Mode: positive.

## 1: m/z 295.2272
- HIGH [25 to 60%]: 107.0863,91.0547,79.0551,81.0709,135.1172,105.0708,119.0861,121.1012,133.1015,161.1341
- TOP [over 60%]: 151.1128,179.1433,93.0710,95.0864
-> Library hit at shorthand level: FA 18:3;O | C18H30O3 | [M+H]+. RT 397 s.
Annotated peaks: m/z 79.0551 C6H7+ | m/z 81.0709 C6H9+ | m/z 91.0547 C7H7+ | m/z 93.0710 C7H9+ | m/z 95.0864 C7H11+ | m/z 105.0708 C8H9+ | m/z 107.0863 C8H11+ | m/z 119.0861 C9H11+ | m/z 121.1012 C9H13+ | m/z 133.1015 C10H13+ | m/z 135.1172 C10H15+ | m/z 151.1128 C10H15O+ | m/z 161.1341 C12H17+ | m/z 179.1433 C12H19O+

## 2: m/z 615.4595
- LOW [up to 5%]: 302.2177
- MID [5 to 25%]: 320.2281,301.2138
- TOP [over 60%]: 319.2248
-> The ion is C36H64NaO6+. Likely class: Fatty Acyls. (p = 0.96). RT 391 s.
Annotated peaks: m/z 301.2138 C18H30NaO2+ | m/z 319.2248 C18H32NaO3+

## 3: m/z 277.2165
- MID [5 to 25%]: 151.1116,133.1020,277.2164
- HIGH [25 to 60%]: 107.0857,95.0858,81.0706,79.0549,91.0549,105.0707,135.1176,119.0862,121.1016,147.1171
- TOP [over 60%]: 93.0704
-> The ion is C18H29O2+. (p = 1.00). RT 401 s.
Annotated peaks: m/z 79.0549 C6H7+ | m/z 81.0706 C6H9+ | m/z 91.0549 C7H7+ | m/z 93.0704 C7H9+ | m/z 95.0858 C7H11+ | m/z 105.0707 C8H9+ | m/z 107.0857 C8H11+ | m/z 119.0862 C9H11+ | m/z 121.1016 C9H13+ | m/z 133.1020 C10H13+ | m/z 135.1176 C10H15+ | m/z 147.1171 C11H15+ | m/z 151.1116 C10H15O+ | m/z 277.2164 C18H29O2+ precursor

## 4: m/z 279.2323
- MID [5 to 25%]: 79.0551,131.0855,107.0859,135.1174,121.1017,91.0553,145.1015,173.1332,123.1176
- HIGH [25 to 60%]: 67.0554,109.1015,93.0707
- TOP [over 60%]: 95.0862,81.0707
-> The ion is C18H31O2+. (p = 1.00). RT 388 s.
Annotated peaks: m/z 67.0554 C5H7+ | m/z 79.0551 C6H7+ | m/z 81.0707 C6H9+ | m/z 91.0553 C7H7+ | m/z 93.0707 C7H9+ | m/z 95.0862 C7H11+ | m/z 107.0859 C8H11+ | m/z 109.1015 C8H13+ | m/z 121.1017 C9H13+ | m/z 123.1176 C9H15+ | m/z 131.0855 C10H11+ | m/z 135.1174 C10H15+ | m/z 145.1015 C11H13+

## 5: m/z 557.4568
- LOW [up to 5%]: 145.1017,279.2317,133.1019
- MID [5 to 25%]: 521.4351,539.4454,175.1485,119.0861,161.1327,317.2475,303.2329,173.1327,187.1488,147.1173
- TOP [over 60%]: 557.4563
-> Tentative composition C36H61O4+. (p = 0.81). RT 388 s.
Annotated peaks: m/z 119.0861 C9H11+ | m/z 133.1019 C10H13+ | m/z 145.1017 C11H13+ | m/z 147.1173 C11H15+ | m/z 161.1327 C12H17+ | m/z 173.1327 C13H17+ | m/z 175.1485 C13H19+ | m/z 187.1488 C14H19+ | m/z 279.2317 C18H31O2+ | m/z 303.2329 C20H31O2+ | m/z 317.2475 C21H33O2+ | m/z 521.4351 C36H57O2+ (2 H2O lost) | m/z 539.4454 C36H59O3+ (H2O lost) | m/z 557.4563 C36H61O4+ precursor

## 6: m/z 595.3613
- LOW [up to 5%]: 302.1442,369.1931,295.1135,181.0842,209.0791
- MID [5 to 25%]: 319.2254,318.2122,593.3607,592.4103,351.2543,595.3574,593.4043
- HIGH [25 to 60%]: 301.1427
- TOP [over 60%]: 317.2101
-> Not annotated. RT 411 s.

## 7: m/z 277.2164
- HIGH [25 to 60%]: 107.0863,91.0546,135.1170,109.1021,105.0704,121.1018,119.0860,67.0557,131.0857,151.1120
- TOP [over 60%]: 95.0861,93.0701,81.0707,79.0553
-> The ion is C18H29O2+. (p = 1.00). RT 399 s.
Annotated peaks: m/z 79.0553 C6H7+ | m/z 81.0707 C6H9+ | m/z 91.0546 C7H7+ | m/z 93.0701 C7H9+ | m/z 95.0861 C7H11+ | m/z 105.0704 C8H9+ | m/z 107.0863 C8H11+ | m/z 109.1021 C8H13+ | m/z 119.0860 C9H11+ | m/z 121.1018 C9H13+ | m/z 131.0857 C10H11+ | m/z 135.1170 C10H15+ | m/z 151.1120 C10H15O+

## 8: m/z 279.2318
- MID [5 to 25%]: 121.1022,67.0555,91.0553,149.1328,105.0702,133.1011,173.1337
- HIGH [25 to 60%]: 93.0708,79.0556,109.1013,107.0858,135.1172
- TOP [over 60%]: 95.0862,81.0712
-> Tentative: FA 18:3 (C18H30O2, [M+H]+). The chain is known only by its carbons and double bonds. Compound class: fatty acid. RT 385 s.
Annotated peaks: m/z 67.0555 C5H7+ | m/z 79.0556 C6H7+ | m/z 81.0712 C6H9+ | m/z 91.0553 C7H7+ | m/z 93.0708 C7H9+ | m/z 95.0862 C7H11+ | m/z 105.0702 C8H9+ | m/z 107.0858 C8H11+ | m/z 109.1013 C8H13+ | m/z 121.1022 C9H13+ | m/z 133.1011 C10H13+ | m/z 135.1172 C10H15+ | m/z 149.1328 C11H17+

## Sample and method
Source given for the study: Rhinoceros
Acquired on: maXis
Preparation in this study: Serum extracted with methanol; C18 reversed-phase UHPLC on Bruker maXis Q-TOF, positive mode LC-MS/MS.
Project: SD Zoo - Rhino serum - 2020
Tags: Rhino, serum metabolome
